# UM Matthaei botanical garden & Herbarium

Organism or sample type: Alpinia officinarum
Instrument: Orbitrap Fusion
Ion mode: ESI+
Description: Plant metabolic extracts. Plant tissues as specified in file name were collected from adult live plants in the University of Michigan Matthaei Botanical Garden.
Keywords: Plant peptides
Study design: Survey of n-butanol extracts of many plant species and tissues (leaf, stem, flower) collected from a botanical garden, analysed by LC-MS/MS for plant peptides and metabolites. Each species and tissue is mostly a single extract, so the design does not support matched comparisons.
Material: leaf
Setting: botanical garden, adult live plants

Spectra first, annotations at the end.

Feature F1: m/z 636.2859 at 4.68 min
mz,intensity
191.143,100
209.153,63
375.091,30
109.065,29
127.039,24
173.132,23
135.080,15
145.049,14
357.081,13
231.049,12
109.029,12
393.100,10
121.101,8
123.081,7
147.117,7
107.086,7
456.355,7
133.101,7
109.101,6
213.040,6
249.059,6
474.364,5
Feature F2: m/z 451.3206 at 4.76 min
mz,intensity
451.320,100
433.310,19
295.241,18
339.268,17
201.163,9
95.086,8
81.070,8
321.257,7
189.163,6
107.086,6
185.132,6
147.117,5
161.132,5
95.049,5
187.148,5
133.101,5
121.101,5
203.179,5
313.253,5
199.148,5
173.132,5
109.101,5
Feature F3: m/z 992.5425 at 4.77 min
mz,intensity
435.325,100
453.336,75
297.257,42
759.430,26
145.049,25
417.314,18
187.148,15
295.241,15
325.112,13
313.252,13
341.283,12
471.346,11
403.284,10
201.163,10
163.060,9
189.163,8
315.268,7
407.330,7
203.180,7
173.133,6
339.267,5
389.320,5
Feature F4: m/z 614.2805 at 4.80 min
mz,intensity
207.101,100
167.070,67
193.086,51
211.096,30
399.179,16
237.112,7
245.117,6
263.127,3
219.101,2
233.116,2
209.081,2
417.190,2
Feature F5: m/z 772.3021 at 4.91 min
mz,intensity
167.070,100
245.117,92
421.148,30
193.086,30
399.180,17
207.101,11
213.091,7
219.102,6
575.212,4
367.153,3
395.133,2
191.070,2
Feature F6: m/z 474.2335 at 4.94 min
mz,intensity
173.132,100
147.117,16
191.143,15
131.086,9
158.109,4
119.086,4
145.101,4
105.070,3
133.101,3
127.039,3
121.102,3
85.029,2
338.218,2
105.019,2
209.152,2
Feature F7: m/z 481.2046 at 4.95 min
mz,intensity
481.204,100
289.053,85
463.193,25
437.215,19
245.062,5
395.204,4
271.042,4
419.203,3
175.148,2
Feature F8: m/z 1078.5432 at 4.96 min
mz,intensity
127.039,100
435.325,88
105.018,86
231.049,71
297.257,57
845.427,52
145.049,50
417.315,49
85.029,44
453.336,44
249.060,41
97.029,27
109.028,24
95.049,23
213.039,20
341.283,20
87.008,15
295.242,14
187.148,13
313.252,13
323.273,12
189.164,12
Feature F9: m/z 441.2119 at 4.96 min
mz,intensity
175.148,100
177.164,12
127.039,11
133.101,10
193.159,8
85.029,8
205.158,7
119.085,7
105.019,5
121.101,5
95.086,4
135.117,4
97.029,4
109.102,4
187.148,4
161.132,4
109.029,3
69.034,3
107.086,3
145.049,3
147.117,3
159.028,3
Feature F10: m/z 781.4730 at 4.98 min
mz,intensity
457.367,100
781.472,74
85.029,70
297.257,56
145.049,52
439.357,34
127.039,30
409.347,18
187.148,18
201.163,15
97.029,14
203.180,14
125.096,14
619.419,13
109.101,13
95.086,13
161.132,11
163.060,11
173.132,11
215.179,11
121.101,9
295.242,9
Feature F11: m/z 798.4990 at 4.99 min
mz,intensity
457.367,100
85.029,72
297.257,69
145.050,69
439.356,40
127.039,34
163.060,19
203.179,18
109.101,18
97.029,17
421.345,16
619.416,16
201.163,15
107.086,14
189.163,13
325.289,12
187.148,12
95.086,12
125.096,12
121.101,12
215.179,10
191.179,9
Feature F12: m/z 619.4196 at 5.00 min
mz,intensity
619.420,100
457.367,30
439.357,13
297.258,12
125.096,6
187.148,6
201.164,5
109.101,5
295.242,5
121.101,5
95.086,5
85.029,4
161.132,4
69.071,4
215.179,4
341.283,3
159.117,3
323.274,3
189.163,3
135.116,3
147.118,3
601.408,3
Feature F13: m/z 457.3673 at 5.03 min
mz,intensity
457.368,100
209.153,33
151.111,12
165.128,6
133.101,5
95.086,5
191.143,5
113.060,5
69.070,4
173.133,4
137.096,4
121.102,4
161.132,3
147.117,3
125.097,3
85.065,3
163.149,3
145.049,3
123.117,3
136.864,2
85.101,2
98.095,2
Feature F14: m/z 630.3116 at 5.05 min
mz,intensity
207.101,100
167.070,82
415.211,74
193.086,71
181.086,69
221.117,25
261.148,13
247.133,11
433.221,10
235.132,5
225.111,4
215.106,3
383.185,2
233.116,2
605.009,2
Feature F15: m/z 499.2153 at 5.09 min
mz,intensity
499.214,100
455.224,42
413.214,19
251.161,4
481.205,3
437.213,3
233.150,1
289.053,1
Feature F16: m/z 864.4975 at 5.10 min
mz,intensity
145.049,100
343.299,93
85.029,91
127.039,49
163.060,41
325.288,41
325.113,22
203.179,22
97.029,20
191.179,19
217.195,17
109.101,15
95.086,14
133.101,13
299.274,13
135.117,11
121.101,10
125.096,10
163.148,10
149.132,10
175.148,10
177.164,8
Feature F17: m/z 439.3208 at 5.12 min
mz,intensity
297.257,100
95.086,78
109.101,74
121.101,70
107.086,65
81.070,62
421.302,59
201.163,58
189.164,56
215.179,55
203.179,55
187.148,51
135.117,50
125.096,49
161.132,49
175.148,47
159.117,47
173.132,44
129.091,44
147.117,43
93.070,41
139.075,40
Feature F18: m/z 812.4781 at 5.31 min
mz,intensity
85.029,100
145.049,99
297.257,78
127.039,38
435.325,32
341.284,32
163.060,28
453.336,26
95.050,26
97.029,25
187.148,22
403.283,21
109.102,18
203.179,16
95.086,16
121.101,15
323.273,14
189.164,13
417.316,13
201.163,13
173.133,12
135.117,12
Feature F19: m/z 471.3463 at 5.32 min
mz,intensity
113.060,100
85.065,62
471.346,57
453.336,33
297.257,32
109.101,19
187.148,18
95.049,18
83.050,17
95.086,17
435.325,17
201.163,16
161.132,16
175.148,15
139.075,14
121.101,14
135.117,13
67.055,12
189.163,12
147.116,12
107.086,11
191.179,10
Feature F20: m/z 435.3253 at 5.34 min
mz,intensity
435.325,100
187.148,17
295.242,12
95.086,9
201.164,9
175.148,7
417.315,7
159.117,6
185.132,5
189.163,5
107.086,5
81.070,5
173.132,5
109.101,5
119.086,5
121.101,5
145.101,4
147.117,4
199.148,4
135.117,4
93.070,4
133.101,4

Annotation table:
F1 (636.2859): C28H46NO15+; most likely C28H42O15 as [M+NH4]+. No structure assigned. Estimated probability 0.99.
Chance of each structure for C28H42O15 [M+NH4]+: CC(CCC1C(CO)=CC(=O)CC1(C)C)OC1OC(COC(=O)CC(=O)O)C(O)C(OC(=O)CC(C)(O)CC(=O)O)C1O: 0.21; not listed: 0.79
Assigned peaks: 107.086: C8H11+; 109.029: C6H5O2+; 109.065: C7H9O+; 109.101: C8H13+; 121.101: C9H13+; 123.081: C8H11O+; 127.039: C6H7O3+; 133.101: C10H13+; 135.080: C9H11O+; 145.049: C6H9O4+; 147.117: C11H15+; 191.143: C13H19O+; 209.153: C13H21O2+; 213.040: C9H9O6+; 231.049: C9H11O7+; 357.081: C15H17O10+; 375.091: C15H19O11+
F2 (451.3206): The ion is C30H43O3+. Estimated probability 1.00.
Assigned peaks: 81.070: C6H9+; 95.049: C6H7O+; 95.086: C7H11+; 107.086: C8H11+; 109.101: C8H13+; 121.101: C9H13+; 133.101: C10H13+; 147.117: C11H15+; 161.132: C12H17+; 173.132: C13H17+; 185.132: C14H17+; 187.148: C14H19+; 199.148: C15H19+; 201.163: C15H21+; 313.253: C22H33O+; 321.257: C24H33+; 339.268: C24H35O+; 433.310: C30H41O2+; 451.320: C30H43O3+ precursor
F3 (992.5425): The ion is C48H82NO20+. Estimated probability 0.91.
Assigned peaks: 145.049: C6H9O4+; 163.060: C6H11O5+; 173.133: C13H17+; 187.148: C14H19+; 189.163: C14H21+; 201.163: C15H21+; 203.180: C15H23+; 295.241: C22H31+; 297.257: C22H33+; 313.252: C22H33O+; 315.268: C22H35O+; 325.112: C12H21O10+; 339.267: C24H35O+; 341.283: C24H37O+; 389.320: C29H41+; 403.284: C25H39O4+; 407.330: C29H43O+; 417.314: C30H41O+; 435.325: C30H43O2+; 453.336: C30H45O3+; 471.346: C30H47O4+
F4 (614.2805): C29H44NO13+; most likely C29H40O13 as [M+NH4]+. No structure assigned.
Assigned peaks: 167.070: C9H11O3+; 193.086: C11H13O3+; 207.101: C12H15O3+; 211.096: C11H15O4+; 237.112: C13H17O4+; 245.117: C15H17O3+
F5 (772.3021): C35H50NO18+; most likely C35H46O18 as [M+NH4]+. No structure assigned. Estimated probability 0.96.
Assigned peaks: 167.070: C9H11O3+; 193.086: C11H13O3+; 207.101: C12H15O3+; 213.091: C14H13O2+; 219.102: C13H15O3+; 245.117: C15H17O3+; 399.180: C23H27O6+; 421.148: C21H25O9+; 575.212: C29H35O12+
F6 (474.2335): C22H36NO10+; most likely C22H32O10 as [M+NH4]+. No structure assigned.
Assigned peaks: 119.086: C9H11+; 131.086: C10H11+; 147.117: C11H15+; 173.132: C13H17+; 191.143: C13H19O+
F7 (481.2046): C22H34NaO10+; most likely C22H34O10 as [M+Na]+. No structure assigned.
Chance of each structure for C22H34O10 [M+Na]+: CC1=CC(O)CC(C)(C)C1C=CC(C)OC1OC(COC(=O)CC(=O)O)C(O)C(O)C1O (in silico): 0.10; CC1=C(C=CC(C)O)C(C)(C)CC(OC2OC(COC(=O)CC(=O)O)C(O)C(O)C2O)C1 (in silico): 0.04; not listed: 0.86
Assigned peaks: 271.042: C9H12NaO8+; 289.053: C9H14NaO9+; 395.204: C19H32NaO7+; 437.215: C21H34NaO8+; 463.193: C22H32NaO9+; 481.204: C22H34NaO10+ precursor
F8 (1078.5432): The ion is C51H84NO23+. Estimated probability 0.99.
Assigned peaks: 85.029: C4H5O2+; 87.008: C3H3O3+; 95.049: C6H7O+; 97.029: C5H5O2+; 105.018: C3H5O4+; 109.028: C6H5O2+; 127.039: C6H7O3+; 145.049: C6H9O4+; 187.148: C14H19+; 189.164: C14H21+; 213.039: C9H9O6+; 231.049: C9H11O7+; 249.060: C9H13O8+; 295.242: C22H31+; 297.257: C22H33+; 313.252: C22H33O+; 323.273: C24H35+; 417.315: C30H41O+; 435.325: C30H43O2+; 453.336: C30H45O3+
F9 (441.2119): The ion is C22H33O9+.
Assigned peaks: 85.029: C4H5O2+; 95.086: C7H11+; 105.019: C3H5O4+; 119.085: C9H11+; 121.101: C9H13+; 127.039: C6H7O3+; 133.101: C10H13+; 135.117: C10H15+; 175.148: C13H19+; 177.164: C13H21+; 193.159: C13H21O+; 205.158: C14H21O+
F10 (781.4730): The ion is C42H69O13+.
Assigned peaks: 85.029: C4H5O2+; 95.086: C7H11+; 97.029: C5H5O2+; 109.101: C8H13+; 121.101: C9H13+; 125.096: C8H13O+; 127.039: C6H7O3+; 145.049: C6H9O4+; 161.132: C12H17+; 163.060: C6H11O5+; 173.132: C13H17+; 187.148: C14H19+; 201.163: C15H21+; 203.180: C15H23+; 215.179: C16H23+; 295.242: C22H31+; 297.257: C22H33+; 409.347: C29H45O+; 439.357: C30H47O2+; 457.367: C30H49O3+; 619.419: C36H59O8+; 781.472: C42H69O13+ precursor
F11 (798.4990): C42H72NO13+; most likely C42H68O13 as [M+NH4]+. No structure assigned. Class: Prenol lipids.
Chance of each structure for C42H68O13 [M+NH4]+: CC1(C)CCC2(C(=O)O)CCC3(C)C(=CCC4C5(C)CCC(OC6OC(CO)C(OC7OC(CO)C(O)C(O)C7O)C(O)C6O)C(C)(C)C5CCC43C)C2C1: 0.05; Acutoside a, CC1(C)CCC2(C(=O)O)CCC3(C)C(=CCC4C5(C)CCC(OC6OC(CO)C(O)C(O)C6OC6OC(CO)C(O)C(O)C6O)C(C)(C)C5CCC43C)C2C1: 0.05; CC1(C)CCC2(C(=O)OC3OC(COC4OC(CO)C(O)C(O)C4O)C(O)C(O)C3O)CCC3(C)C(=CCC4C5(C)CCC(O)C(C)(C)C5CCC43C)C2C1: 0.05; CC1(C)CCC2(C(=O)O)CCC3(C)C(=CCC4C5(C)CCC(OC6OC(COC7OC(CO)C(O)C(O)C7O)C(O)C(O)C6O)C(C)(C)C5CCC43C)C2C1: 0.03; not listed: 0.82
Assigned peaks: 85.029: C4H5O2+; 95.086: C7H11+; 97.029: C5H5O2+; 107.086: C8H11+; 109.101: C8H13+; 121.101: C9H13+; 125.096: C8H13O+; 127.039: C6H7O3+; 145.050: C6H9O4+; 163.060: C6H11O5+; 187.148: C14H19+; 191.179: C14H23+; 201.163: C15H21+; 203.179: C15H23+; 215.179: C16H23+; 297.257: C22H33+; 325.289: C24H37+; 421.345: C30H45O+; 439.356: C30H47O2+; 457.367: C30H49O3+
F12 (619.4196): The ion is C36H59O8+.
Assigned peaks: 69.071: C5H9+; 85.029: C4H5O2+; 95.086: C7H11+; 109.101: C8H13+; 121.101: C9H13+; 125.096: C8H13O+; 135.116: C10H15+; 147.118: C11H15+; 159.117: C12H15+; 161.132: C12H17+; 187.148: C14H19+; 201.164: C15H21+; 215.179: C16H23+; 295.242: C22H31+; 297.258: C22H33+; 323.274: C24H35+; 341.283: C24H37O+; 439.357: C30H47O2+; 457.367: C30H49O3+; 601.408: C36H57O7+; 619.420: C36H59O8+ precursor
F13 (457.3673): The ion is C30H49O3+.
Assigned peaks: 69.070: C5H9+; 85.065: C5H9O+; 85.101: C6H13+; 95.086: C7H11+; 113.060: C6H9O2+; 121.102: C9H13+; 123.117: C9H15+; 125.097: C8H13O+; 133.101: C10H13+; 137.096: C9H13O+; 147.117: C11H15+; 151.111: C10H15O+; 161.132: C12H17+; 163.149: C12H19+; 165.128: C11H17O+; 173.133: C13H17+; 191.143: C13H19O+; 209.153: C13H21O2+; 457.368: C30H49O3+ precursor
F14 (630.3116): C30H48NO13+; most likely C30H44O13 as [M+NH4]+. No structure assigned. Class: Diarylheptanoids. Estimated probability 0.98.
Assigned peaks: 167.070: C9H11O3+; 181.086: C10H13O3+; 193.086: C11H13O3+; 207.101: C12H15O3+; 221.117: C13H17O3+; 235.132: C14H19O3+; 247.133: C15H19O3+; 261.148: C16H21O3+; 433.221: C24H33O7+
F15 (499.2153): C22H36NaO11+; most likely C22H36O11 as [M+Na]+. No structure assigned. Estimated probability 0.92.
Assigned peaks: 251.161: C13H24NaO3+; 413.214: C19H34NaO8+; 437.213: C21H34NaO8+; 455.224: C21H36NaO9+; 481.205: C22H34NaO10+; 499.214: C22H36NaO11+ precursor
F16 (864.4975): C42H74NO17+; most likely C42H70O17 as [M+NH4]+. No structure assigned. Estimated probability 0.97.
Assigned peaks: 85.029: C4H5O2+; 95.086: C7H11+; 97.029: C5H5O2+; 109.101: C8H13+; 121.101: C9H13+; 125.096: C8H13O+; 127.039: C6H7O3+; 133.101: C10H13+; 135.117: C10H15+; 145.049: C6H9O4+; 149.132: C11H17+; 163.060: C6H11O5+; 163.148: C12H19+; 175.148: C13H19+; 177.164: C13H21+; 191.179: C14H23+; 203.179: C15H23+; 217.195: C16H25+; 299.274: C22H35+; 325.113: C12H21O10+; 325.288: C24H37+; 343.299: C24H39O+
F17 (439.3208): The ion is C29H43O3+.
Assigned peaks: 81.070: C6H9+; 93.070: C7H9+; 95.086: C7H11+; 107.086: C8H11+; 109.101: C8H13+; 121.101: C9H13+; 125.096: C8H13O+; 129.091: C7H13O2+; 135.117: C10H15+; 139.075: C8H11O2+; 147.117: C11H15+; 159.117: C12H15+; 161.132: C12H17+; 173.132: C13H17+; 175.148: C13H19+; 187.148: C14H19+; 189.164: C14H21+; 201.163: C15H21+; 203.179: C15H23+; 215.179: C16H23+; 297.257: C22H33+
F18 (812.4781): C42H70NO14+; most likely C42H66O14 as [M+NH4]+. No structure assigned.
Assigned peaks: 85.029: C4H5O2+; 95.050: C6H7O+; 95.086: C7H11+; 97.029: C5H5O2+; 109.102: C8H13+; 121.101: C9H13+; 127.039: C6H7O3+; 135.117: C10H15+; 145.049: C6H9O4+; 163.060: C6H11O5+; 173.133: C13H17+; 187.148: C14H19+; 189.164: C14H21+; 203.179: C15H23+; 297.257: C22H33+; 323.273: C24H35+; 341.284: C24H37O+; 403.283: C25H39O4+; 417.316: C30H41O+; 435.325: C30H43O2+; 453.336: C30H45O3+
F19 (471.3463): The ion is C30H47O4+. Estimated probability 1.00.
Assigned peaks: 67.055: C5H7+; 83.050: C5H7O+; 85.065: C5H9O+; 95.049: C6H7O+; 95.086: C7H11+; 107.086: C8H11+; 109.101: C8H13+; 113.060: C6H9O2+; 121.101: C9H13+; 135.117: C10H15+; 139.075: C8H11O2+; 147.116: C11H15+; 161.132: C12H17+; 175.148: C13H19+; 187.148: C14H19+; 191.179: C14H23+; 201.163: C15H21+; 297.257: C22H33+; 435.325: C30H43O2+; 453.336: C30H45O3+; 471.346: C30H47O4+ precursor
F20 (435.3253): The ion is C30H43O2+. Estimated probability 1.00. Co-elutes with F18, which gives this ion as a fragment: possibly formed in the source.
Assigned peaks: 81.070: C6H9+; 93.070: C7H9+; 95.086: C7H11+; 107.086: C8H11+; 109.101: C8H13+; 119.086: C9H11+; 121.101: C9H13+; 133.101: C10H13+; 135.117: C10H15+; 145.101: C11H13+; 147.117: C11H15+; 159.117: C12H15+; 173.132: C13H17+; 175.148: C13H19+; 185.132: C14H17+; 187.148: C14H19+; 199.148: C15H19+; 201.164: C15H21+; 295.242: C22H31+; 417.315: C30H41O+; 435.325: C30H43O2+ precursor
